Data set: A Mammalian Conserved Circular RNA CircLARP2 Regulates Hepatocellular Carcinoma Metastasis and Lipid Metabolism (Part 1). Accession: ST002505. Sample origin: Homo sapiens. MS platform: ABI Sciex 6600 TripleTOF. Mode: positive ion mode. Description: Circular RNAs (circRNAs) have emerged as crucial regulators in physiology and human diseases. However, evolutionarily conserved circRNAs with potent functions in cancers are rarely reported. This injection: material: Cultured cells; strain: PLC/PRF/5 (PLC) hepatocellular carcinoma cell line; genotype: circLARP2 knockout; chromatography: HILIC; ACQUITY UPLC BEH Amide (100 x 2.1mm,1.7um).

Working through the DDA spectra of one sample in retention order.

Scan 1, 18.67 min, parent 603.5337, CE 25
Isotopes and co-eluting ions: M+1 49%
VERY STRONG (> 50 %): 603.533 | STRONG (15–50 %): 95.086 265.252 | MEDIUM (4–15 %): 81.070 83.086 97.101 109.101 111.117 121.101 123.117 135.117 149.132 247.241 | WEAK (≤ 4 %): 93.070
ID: Composition C39H71O4+; not identified further. Likely class: Glycerolipids. (p = 1.00).
Peaks:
- m/z 603.533 C39H71O4+ (precursor)
- m/z 265.252 C18H33O+
- m/z 247.241 C18H31+
- m/z 149.132 C11H17+
- m/z 135.117 C10H15+
- m/z 123.117 C9H15+
- m/z 121.101 C9H13+
- m/z 111.117 C8H15+
- m/z 109.101 C8H13+
- m/z 97.101 C7H13+
- m/z 95.086 C7H11+
- m/z 93.070 C7H9+
- m/z 83.086 C6H11+
- m/z 81.070 C6H9+

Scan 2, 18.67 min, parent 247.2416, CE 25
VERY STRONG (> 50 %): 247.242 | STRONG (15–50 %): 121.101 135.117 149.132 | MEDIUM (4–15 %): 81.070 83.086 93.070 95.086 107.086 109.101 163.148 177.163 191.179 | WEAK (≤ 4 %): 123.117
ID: Composition C18H31+; not identified further. (p = 1.00).
Peaks:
- m/z 247.242 C18H31+ (precursor)
- m/z 191.179 C14H23+ (loss of C4H8)
- m/z 177.163 C13H21+ (loss of C5H10)
- m/z 163.148 C12H19+ (loss of C6H12)
- m/z 149.132 C11H17+ (loss of C7H14)
- m/z 135.117 C10H15+
- m/z 123.117 C9H15+
- m/z 121.101 C9H13+
- m/z 109.101 C8H13+
- m/z 107.086 C8H11+
- m/z 95.086 C7H11+
- m/z 93.070 C7H9+
- m/z 83.086 C6H11+
- m/z 81.070 C6H9+

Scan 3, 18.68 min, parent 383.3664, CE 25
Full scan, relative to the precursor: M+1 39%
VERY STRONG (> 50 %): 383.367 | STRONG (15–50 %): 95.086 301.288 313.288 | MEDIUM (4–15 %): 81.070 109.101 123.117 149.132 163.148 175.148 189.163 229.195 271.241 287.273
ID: Composition C28H47+; not identified further. Likely class: Steroids and steroid derivatives. (p = 0.95).
Peaks:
- m/z 383.367 C28H47+ (precursor)
- m/z 313.288 C23H37+ (loss of C5H10)
- m/z 301.288 C22H37+ (loss of C6H10)
- m/z 287.273 C21H35+ (loss of C7H12)
- m/z 271.241 C20H31+
- m/z 229.195 C17H25+
- m/z 189.163 C14H21+
- m/z 175.148 C13H19+
- m/z 163.148 C12H19+
- m/z 149.132 C11H17+
- m/z 123.117 C9H15+
- m/z 109.101 C8H13+
- m/z 95.086 C7H11+
- m/z 81.070 C6H9+

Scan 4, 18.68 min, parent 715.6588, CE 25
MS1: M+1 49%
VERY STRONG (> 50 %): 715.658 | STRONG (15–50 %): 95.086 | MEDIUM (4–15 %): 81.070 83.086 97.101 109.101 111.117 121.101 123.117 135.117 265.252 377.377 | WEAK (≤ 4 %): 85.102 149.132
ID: Composition C47H87O4+; not identified further. Likely class: Glycerolipids. (p = 0.97).
Peaks:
- m/z 715.658 C47H87O4+ (precursor)
- m/z 377.377 C26H49O+
- m/z 265.252 C18H33O+
- m/z 149.132 C11H17+
- m/z 135.117 C10H15+
- m/z 123.117 C9H15+
- m/z 121.101 C9H13+
- m/z 111.117 C8H15+
- m/z 109.101 C8H13+
- m/z 97.101 C7H13+
- m/z 95.086 C7H11+
- m/z 85.102 C6H13+
- m/z 83.086 C6H11+
- m/z 81.070 C6H9+

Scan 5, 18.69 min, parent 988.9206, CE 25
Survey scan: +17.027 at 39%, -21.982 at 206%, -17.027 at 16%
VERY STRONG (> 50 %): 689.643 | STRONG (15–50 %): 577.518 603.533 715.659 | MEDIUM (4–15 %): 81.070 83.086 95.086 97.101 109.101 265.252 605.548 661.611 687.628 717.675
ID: Ion formula probably C63H122NO6+.
Peaks:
- m/z 717.675 C47H89O4+
- m/z 715.659 C47H87O4+
- m/z 689.643 C45H85O4+
- m/z 687.628 C45H83O4+
- m/z 603.533 C39H71O4+
- m/z 577.518 C37H69O4+
- m/z 265.252 C18H33O+
- m/z 109.101 C8H13+
- m/z 97.101 C7H13+
- m/z 95.086 C7H11+
- m/z 83.086 C6H11+
- m/z 81.070 C6H9+

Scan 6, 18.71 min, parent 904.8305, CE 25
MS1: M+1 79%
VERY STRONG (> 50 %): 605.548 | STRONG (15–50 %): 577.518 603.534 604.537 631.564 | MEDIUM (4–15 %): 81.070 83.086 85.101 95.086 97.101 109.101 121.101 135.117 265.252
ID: [M+NH4]+ of TG 54:2, C57H106O6 (rule-based lipid annotation).
Peaks:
- m/z 603.534 C39H71O4+
- m/z 577.518 C37H69O4+
- m/z 135.117 C10H15+
- m/z 121.101 C9H13+
- m/z 109.101 C8H13+
- m/z 97.101 C7H13+
- m/z 95.086 C7H11+
- m/z 85.101 C6H13+
- m/z 83.086 C6H11+
- m/z 81.070 C6H9+

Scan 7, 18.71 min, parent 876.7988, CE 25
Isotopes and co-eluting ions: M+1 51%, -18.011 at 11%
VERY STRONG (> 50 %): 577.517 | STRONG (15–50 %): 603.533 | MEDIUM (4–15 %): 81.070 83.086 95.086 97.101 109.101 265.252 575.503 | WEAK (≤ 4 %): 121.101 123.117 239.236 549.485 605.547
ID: Lipid: TG 52:2 (C55H102O6, [M+NH4]+).
Peaks:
- m/z 575.503 C37H67O4+
- m/z 265.252 C18H33O+
- m/z 109.101 C8H13+
- m/z 97.101 C7H13+
- m/z 95.086 C7H11+
- m/z 83.086 C6H11+
- m/z 81.070 C6H9+

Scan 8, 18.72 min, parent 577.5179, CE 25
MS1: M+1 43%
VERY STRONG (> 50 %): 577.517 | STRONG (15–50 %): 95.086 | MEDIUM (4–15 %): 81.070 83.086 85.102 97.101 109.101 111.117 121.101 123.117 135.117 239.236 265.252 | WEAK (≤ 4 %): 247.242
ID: Composition C37H69O4+; not identified further. Likely class: Glycerolipids. (p = 1.00).
Peaks:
- m/z 577.517 C37H69O4+ (precursor)
- m/z 265.252 C18H33O+
- m/z 247.242 C18H31+
- m/z 239.236 C16H31O+
- m/z 135.117 C10H15+
- m/z 123.117 C9H15+
- m/z 121.101 C9H13+
- m/z 111.117 C8H15+
- m/z 109.101 C8H13+
- m/z 97.101 C7H13+
- m/z 95.086 C7H11+
- m/z 85.102 C6H13+
- m/z 83.086 C6H11+
- m/z 81.070 C6H9+

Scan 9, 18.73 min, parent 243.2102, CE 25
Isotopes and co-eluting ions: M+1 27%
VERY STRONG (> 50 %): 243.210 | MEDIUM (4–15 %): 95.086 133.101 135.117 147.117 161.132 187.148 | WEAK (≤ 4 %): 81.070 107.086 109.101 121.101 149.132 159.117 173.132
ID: Composition C18H27+; not identified further. (p = 1.00).
Peaks:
- m/z 243.210 C18H27+ (precursor)
- m/z 187.148 C14H19+ (loss of C4H8)
- m/z 173.132 C13H17+ (loss of C5H10)
- m/z 161.132 C12H17+ (loss of C6H10)
- m/z 159.117 C12H15+ (loss of C6H12)
- m/z 149.132 C11H17+ (loss of C7H10)
- m/z 147.117 C11H15+ (loss of C7H12)
- m/z 135.117 C10H15+
- m/z 133.101 C10H13+
- m/z 121.101 C9H13+
- m/z 109.101 C8H13+
- m/z 107.086 C8H11+
- m/z 95.086 C7H11+
- m/z 81.070 C6H9+

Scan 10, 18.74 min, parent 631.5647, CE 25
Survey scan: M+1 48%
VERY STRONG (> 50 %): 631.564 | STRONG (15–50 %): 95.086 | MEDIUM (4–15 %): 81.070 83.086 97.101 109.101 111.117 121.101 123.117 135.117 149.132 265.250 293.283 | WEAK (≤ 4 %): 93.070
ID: Composition C41H75O4+; not identified further. Likely class: Glycerolipids. (p = 0.95).
Peaks:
- m/z 631.564 C41H75O4+ (precursor)
- m/z 149.132 C11H17+
- m/z 135.117 C10H15+
- m/z 123.117 C9H15+
- m/z 121.101 C9H13+
- m/z 111.117 C8H15+
- m/z 109.101 C8H13+
- m/z 97.101 C7H13+
- m/z 95.086 C7H11+
- m/z 93.070 C7H9+
- m/z 83.086 C6H11+
- m/z 81.070 C6H9+

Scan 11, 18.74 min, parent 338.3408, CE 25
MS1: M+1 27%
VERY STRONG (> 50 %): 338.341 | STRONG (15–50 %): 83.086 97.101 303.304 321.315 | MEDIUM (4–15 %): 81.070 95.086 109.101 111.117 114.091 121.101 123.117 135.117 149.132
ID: Ion C22H44NO+, likely [M+H]+ of C22H43NO; structure open. Likely class: Fatty Acyls. (p = 0.98).
Peaks:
- m/z 338.341 C22H44NO+ (precursor)
- m/z 321.315 C22H41O+ (loss of NH3)
- m/z 149.132 C11H17+
- m/z 135.117 C10H15+
- m/z 123.117 C9H15+
- m/z 121.101 C9H13+
- m/z 114.091 C6H12NO+
- m/z 111.117 C8H15+
- m/z 109.101 C8H13+
- m/z 97.101 C7H13+
- m/z 95.086 C7H11+
- m/z 83.086 C6H11+
- m/z 81.070 C6H9+

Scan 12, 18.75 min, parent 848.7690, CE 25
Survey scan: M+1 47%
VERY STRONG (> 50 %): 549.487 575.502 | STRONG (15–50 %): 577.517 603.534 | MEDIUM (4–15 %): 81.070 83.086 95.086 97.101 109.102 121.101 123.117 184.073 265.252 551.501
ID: Level 3: TG 50:2 | C53H98O6 | [M+NH4]+.
Peaks:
- m/z 603.534 C39H71O4+
- m/z 575.502 C37H67O4+
- m/z 549.487 C35H65O4+
- m/z 265.252 C18H33O+
- m/z 123.117 C9H15+
- m/z 121.101 C9H13+
- m/z 109.102 C8H13+
- m/z 97.101 C7H13+
- m/z 95.086 C7H11+
- m/z 83.086 C6H11+
- m/z 81.070 C6H9+

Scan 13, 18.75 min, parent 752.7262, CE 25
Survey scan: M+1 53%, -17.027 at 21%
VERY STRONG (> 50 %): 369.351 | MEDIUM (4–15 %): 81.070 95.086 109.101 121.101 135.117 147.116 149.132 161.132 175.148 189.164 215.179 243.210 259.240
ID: Fragments are those of a cholesteryl ester. Mass fits CE 24:1, C51H90O2, as [M+NH4]+.
Peaks:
- m/z 369.351 C27H45+
- m/z 243.210 C18H27+
- m/z 215.179 C16H23+
- m/z 189.164 C14H21+
- m/z 175.148 C13H19+
- m/z 161.132 C12H17+
- m/z 149.132 C11H17+
- m/z 147.116 C11H15+
- m/z 135.117 C10H15+
- m/z 121.101 C9H13+
- m/z 109.101 C8H13+
- m/z 95.086 C7H11+
- m/z 81.070 C6H9+

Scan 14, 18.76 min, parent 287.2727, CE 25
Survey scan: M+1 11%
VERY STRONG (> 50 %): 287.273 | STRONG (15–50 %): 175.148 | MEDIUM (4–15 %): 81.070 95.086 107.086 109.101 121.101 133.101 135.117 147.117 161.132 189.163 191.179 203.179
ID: Composition C21H35+; not identified further. (p = 0.99).
Peaks:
- m/z 287.273 C21H35+ (precursor)
- m/z 203.179 C15H23+ (loss of C6H12)
- m/z 191.179 C14H23+ (loss of C7H12)
- m/z 189.163 C14H21+ (loss of C7H14)
- m/z 175.148 C13H19+
- m/z 161.132 C12H17+
- m/z 147.117 C11H15+
- m/z 135.117 C10H15+
- m/z 133.101 C10H13+
- m/z 121.101 C9H13+
- m/z 109.101 C8H13+
- m/z 107.086 C8H11+
- m/z 95.086 C7H11+
- m/z 81.070 C6H9+

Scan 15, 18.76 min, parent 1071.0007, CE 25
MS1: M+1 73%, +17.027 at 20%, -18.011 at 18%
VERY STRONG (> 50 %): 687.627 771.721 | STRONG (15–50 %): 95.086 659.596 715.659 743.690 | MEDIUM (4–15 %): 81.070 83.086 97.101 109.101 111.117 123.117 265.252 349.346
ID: Ion C69H132NO6+, likely [M+NH4]+ of C69H128O6; structure open. Likely class: Glycerolipids. (p = 0.97).
Peaks:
- m/z 771.721 C51H95O4+
- m/z 743.690 C49H91O4+
- m/z 715.659 C47H87O4+
- m/z 687.627 C45H83O4+
- m/z 659.596 C43H79O4+
- m/z 349.346 C24H45O+
- m/z 265.252 C18H33O+
- m/z 123.117 C9H15+
- m/z 111.117 C8H15+
- m/z 109.101 C8H13+
- m/z 97.101 C7H13+
- m/z 95.086 C7H11+
- m/z 83.086 C6H11+
- m/z 81.070 C6H9+

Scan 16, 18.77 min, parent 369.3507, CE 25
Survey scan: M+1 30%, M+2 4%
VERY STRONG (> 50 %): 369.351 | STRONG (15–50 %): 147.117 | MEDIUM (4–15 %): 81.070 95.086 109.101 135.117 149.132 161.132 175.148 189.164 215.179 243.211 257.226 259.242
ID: Composition C27H45+; not identified further. Likely class: Steroids and steroid derivatives. (p = 1.00).
Peaks:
- m/z 369.351 C27H45+ (precursor)
- m/z 259.242 C19H31+
- m/z 257.226 C19H29+
- m/z 243.211 C18H27+
- m/z 215.179 C16H23+
- m/z 189.164 C14H21+
- m/z 175.148 C13H19+
- m/z 161.132 C12H17+
- m/z 149.132 C11H17+
- m/z 147.117 C11H15+
- m/z 135.117 C10H15+
- m/z 109.101 C8H13+
- m/z 95.086 C7H11+
- m/z 81.070 C6H9+

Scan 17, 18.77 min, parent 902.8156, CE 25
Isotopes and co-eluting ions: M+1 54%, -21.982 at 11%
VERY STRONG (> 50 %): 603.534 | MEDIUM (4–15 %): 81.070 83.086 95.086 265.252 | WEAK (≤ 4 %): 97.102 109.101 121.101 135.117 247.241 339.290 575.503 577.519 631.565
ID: Level 3: TG 54:3 | C57H104O6 | [M+NH4]+.
Peaks:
- m/z 603.534 C39H71O4+
- m/z 265.252 C18H33O+
- m/z 95.086 C7H11+
- m/z 83.086 C6H11+
- m/z 81.070 C6H9+

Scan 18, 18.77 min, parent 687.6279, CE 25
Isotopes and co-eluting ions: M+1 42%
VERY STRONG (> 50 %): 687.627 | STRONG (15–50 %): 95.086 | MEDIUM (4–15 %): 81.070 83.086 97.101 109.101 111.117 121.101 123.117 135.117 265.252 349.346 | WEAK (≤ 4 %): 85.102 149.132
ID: Ion formula probably C45H83O4+.
Peaks:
- m/z 687.627 C45H83O4+ (precursor)
- m/z 349.346 C24H45O+
- m/z 265.252 C18H33O+
- m/z 149.132 C11H17+
- m/z 135.117 C10H15+
- m/z 123.117 C9H15+
- m/z 121.101 C9H13+
- m/z 111.117 C8H15+
- m/z 109.101 C8H13+
- m/z 97.101 C7H13+
- m/z 95.086 C7H11+
- m/z 85.102 C6H13+
- m/z 83.086 C6H11+
- m/z 81.070 C6H9+

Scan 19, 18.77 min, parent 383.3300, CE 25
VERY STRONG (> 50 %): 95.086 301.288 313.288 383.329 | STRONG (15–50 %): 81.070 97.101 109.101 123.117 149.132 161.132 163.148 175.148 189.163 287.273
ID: Composition C27H43O+; not identified further. (p = 0.98).
Peaks:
- m/z 383.329 C27H43O+ (precursor)
- m/z 313.288 C23H37+ (loss of C4H6O)
- m/z 301.288 C22H37+ (loss of C5H6O)
- m/z 287.273 C21H35+ (loss of C6H8O)
- m/z 189.163 C14H21+
- m/z 175.148 C13H19+
- m/z 163.148 C12H19+
- m/z 161.132 C12H17+
- m/z 149.132 C11H17+
- m/z 123.117 C9H15+
- m/z 109.101 C8H13+
- m/z 97.101 C7H13+
- m/z 95.086 C7H11+
- m/z 81.070 C6H9+

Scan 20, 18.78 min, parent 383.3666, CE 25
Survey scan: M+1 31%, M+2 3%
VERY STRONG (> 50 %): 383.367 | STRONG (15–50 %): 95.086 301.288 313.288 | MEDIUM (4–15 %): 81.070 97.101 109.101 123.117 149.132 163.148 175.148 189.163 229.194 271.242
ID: Composition C28H47+; not identified further. Likely class: Steroids and steroid derivatives. (p = 0.95).
Peaks:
- m/z 383.367 C28H47+ (precursor)
- m/z 301.288 C22H37+ (loss of C6H10)
- m/z 271.242 C20H31+
- m/z 229.194 C17H25+
- m/z 189.163 C14H21+
- m/z 175.148 C13H19+
- m/z 163.148 C12H19+
- m/z 149.132 C11H17+
- m/z 123.117 C9H15+
- m/z 109.101 C8H13+
- m/z 97.101 C7H13+
- m/z 95.086 C7H11+
- m/z 81.070 C6H9+

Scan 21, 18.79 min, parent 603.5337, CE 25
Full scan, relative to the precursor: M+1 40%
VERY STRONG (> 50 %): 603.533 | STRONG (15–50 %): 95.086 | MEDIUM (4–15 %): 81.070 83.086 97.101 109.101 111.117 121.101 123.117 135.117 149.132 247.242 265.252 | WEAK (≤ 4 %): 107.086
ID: Composition C39H71O4+; not identified further. Likely class: Glycerolipids. (p = 1.00).
Peaks:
- m/z 603.533 C39H71O4+ (precursor)
- m/z 265.252 C18H33O+
- m/z 247.242 C18H31+
- m/z 149.132 C11H17+
- m/z 135.117 C10H15+
- m/z 123.117 C9H15+
- m/z 121.101 C9H13+
- m/z 111.117 C8H15+
- m/z 109.101 C8H13+
- m/z 107.086 C8H11+
- m/z 97.101 C7H13+
- m/z 95.086 C7H11+
- m/z 83.086 C6H11+
- m/z 81.070 C6H9+

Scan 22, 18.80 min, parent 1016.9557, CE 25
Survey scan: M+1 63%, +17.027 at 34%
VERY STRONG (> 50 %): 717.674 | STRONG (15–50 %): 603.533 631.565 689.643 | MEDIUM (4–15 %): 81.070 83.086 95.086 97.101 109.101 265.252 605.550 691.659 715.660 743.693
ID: Lipid: TG 62:2 (C65H122O6, [M+NH4]+).
Peaks:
- m/z 743.693 C49H91O4+
- m/z 717.674 C47H89O4+
- m/z 715.660 C47H87O4+
- m/z 691.659 C45H87O4+
- m/z 689.643 C45H85O4+
- m/z 631.565 C41H75O4+
- m/z 605.550 C39H73O4+
- m/z 265.252 C18H33O+
- m/z 109.101 C8H13+
- m/z 97.101 C7H13+
- m/z 95.086 C7H11+
- m/z 83.086 C6H11+
- m/z 81.070 C6H9+

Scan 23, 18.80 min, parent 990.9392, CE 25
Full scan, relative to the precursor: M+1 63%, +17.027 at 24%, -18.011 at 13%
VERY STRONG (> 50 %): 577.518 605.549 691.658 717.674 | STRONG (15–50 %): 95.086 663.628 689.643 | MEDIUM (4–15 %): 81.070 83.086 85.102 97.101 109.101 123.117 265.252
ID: Lipid: TG 60:1 (C63H120O6, [M+NH4]+).
Peaks:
- m/z 717.674 C47H89O4+
- m/z 691.658 C45H87O4+
- m/z 689.643 C45H85O4+
- m/z 663.628 C43H83O4+
- m/z 577.518 C37H69O4+
- m/z 265.252 C18H33O+
- m/z 123.117 C9H15+
- m/z 109.101 C8H13+
- m/z 97.101 C7H13+
- m/z 95.086 C7H11+
- m/z 85.102 C6H13+
- m/z 83.086 C6H11+
- m/z 81.070 C6H9+

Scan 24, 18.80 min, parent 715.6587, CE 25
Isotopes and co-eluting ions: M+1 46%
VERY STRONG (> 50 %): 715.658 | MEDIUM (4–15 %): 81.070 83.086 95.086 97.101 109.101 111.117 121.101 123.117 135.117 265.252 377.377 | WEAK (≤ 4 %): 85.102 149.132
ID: Composition C47H87O4+; not identified further. Likely class: Glycerolipids. (p = 0.97).
Peaks:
- m/z 715.658 C47H87O4+ (precursor)
- m/z 265.252 C18H33O+
- m/z 149.132 C11H17+
- m/z 135.117 C10H15+
- m/z 123.117 C9H15+
- m/z 121.101 C9H13+
- m/z 111.117 C8H15+
- m/z 109.101 C8H13+
- m/z 97.101 C7H13+
- m/z 95.086 C7H11+
- m/z 85.102 C6H13+
- m/z 83.086 C6H11+
- m/z 81.070 C6H9+

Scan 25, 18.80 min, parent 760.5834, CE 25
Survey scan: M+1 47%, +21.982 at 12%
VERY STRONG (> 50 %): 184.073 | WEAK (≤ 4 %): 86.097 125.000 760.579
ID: Ion C42H83NO8P+, likely [M+H]+ of C42H82NO8P; structure open. Likely class: Glycerophospholipids. (p = 0.94).
Peaks:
- m/z 760.579 C42H83NO8P+ (precursor)
- m/z 184.073 C5H15NO4P+

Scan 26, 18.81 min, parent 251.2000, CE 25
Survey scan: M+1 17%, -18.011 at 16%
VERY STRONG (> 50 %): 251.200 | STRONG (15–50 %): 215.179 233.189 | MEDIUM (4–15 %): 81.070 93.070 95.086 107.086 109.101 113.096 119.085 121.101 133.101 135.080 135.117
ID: Composition C16H27O2+; not identified further. (p = 1.00).
Peaks:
- m/z 251.200 C16H27O2+ (precursor)
- m/z 233.189 C16H25O+ (loss of H2O)
- m/z 215.179 C16H23+ (loss of 2 H2O)
- m/z 135.117 C10H15+
- m/z 135.080 C9H11O+
- m/z 133.101 C10H13+
- m/z 121.101 C9H13+
- m/z 119.085 C9H11+
- m/z 113.096 C7H13O+
- m/z 109.101 C8H13+
- m/z 107.086 C8H11+
- m/z 95.086 C7H11+
- m/z 93.070 C7H9+
- m/z 81.070 C6H9+

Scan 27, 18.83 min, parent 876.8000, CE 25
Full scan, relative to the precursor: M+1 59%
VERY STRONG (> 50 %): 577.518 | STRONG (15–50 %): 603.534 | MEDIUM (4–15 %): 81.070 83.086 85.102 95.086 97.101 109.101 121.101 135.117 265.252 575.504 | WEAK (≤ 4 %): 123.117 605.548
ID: Level 3: TG 52:2 | C55H102O6 | [M+NH4]+. Only the total of carbons and double bonds is known.
Peaks:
- m/z 603.534 C39H71O4+
- m/z 577.518 C37H69O4+
- m/z 575.504 C37H67O4+
- m/z 265.252 C18H33O+
- m/z 135.117 C10H15+
- m/z 121.101 C9H13+
- m/z 109.101 C8H13+
- m/z 97.101 C7H13+
- m/z 95.086 C7H11+
- m/z 85.102 C6H13+
- m/z 83.086 C6H11+
- m/z 81.070 C6H9+

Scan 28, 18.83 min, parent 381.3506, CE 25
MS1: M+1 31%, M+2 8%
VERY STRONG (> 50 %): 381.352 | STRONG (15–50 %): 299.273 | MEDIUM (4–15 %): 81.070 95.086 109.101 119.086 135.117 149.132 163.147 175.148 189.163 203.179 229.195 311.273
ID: Composition C28H45+; not identified further. Likely class: Steroids and steroid derivatives. (p = 0.98).
Peaks:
- m/z 381.352 C28H45+ (precursor)
- m/z 311.273 C23H35+ (loss of C5H10)
- m/z 299.273 C22H35+ (loss of C6H10)
- m/z 229.195 C17H25+
- m/z 203.179 C15H23+
- m/z 189.163 C14H21+
- m/z 175.148 C13H19+
- m/z 163.147 C12H19+
- m/z 149.132 C11H17+
- m/z 135.117 C10H15+
- m/z 119.086 C9H11+
- m/z 109.101 C8H13+
- m/z 95.086 C7H11+
- m/z 81.070 C6H9+

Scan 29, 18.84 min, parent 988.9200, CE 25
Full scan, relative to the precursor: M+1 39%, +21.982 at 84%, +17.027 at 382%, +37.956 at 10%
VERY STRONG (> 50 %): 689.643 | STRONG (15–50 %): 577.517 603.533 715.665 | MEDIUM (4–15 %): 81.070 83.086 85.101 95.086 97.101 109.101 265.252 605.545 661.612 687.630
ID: Ion formula probably C63H122NO6+.
Peaks:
- m/z 689.643 C45H85O4+
- m/z 687.630 C45H83O4+
- m/z 661.612 C43H81O4+
- m/z 109.101 C8H13+
- m/z 97.101 C7H13+
- m/z 95.086 C7H11+
- m/z 85.101 C6H13+
- m/z 83.086 C6H11+
- m/z 81.070 C6H9+

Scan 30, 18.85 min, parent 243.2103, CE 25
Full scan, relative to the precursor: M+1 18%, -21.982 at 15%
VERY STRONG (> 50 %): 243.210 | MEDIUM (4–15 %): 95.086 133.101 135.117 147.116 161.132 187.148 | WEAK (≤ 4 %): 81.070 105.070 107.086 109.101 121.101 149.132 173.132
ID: Composition C18H27+; not identified further. (p = 1.00).
Peaks:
- m/z 243.210 C18H27+ (precursor)
- m/z 187.148 C14H19+ (loss of C4H8)
- m/z 173.132 C13H17+ (loss of C5H10)
- m/z 161.132 C12H17+ (loss of C6H10)
- m/z 149.132 C11H17+ (loss of C7H10)
- m/z 147.116 C11H15+ (loss of C7H12)
- m/z 135.117 C10H15+
- m/z 133.101 C10H13+
- m/z 121.101 C9H13+
- m/z 109.101 C8H13+
- m/z 107.086 C8H11+
- m/z 105.070 C8H9+
- m/z 95.086 C7H11+
- m/z 81.070 C6H9+
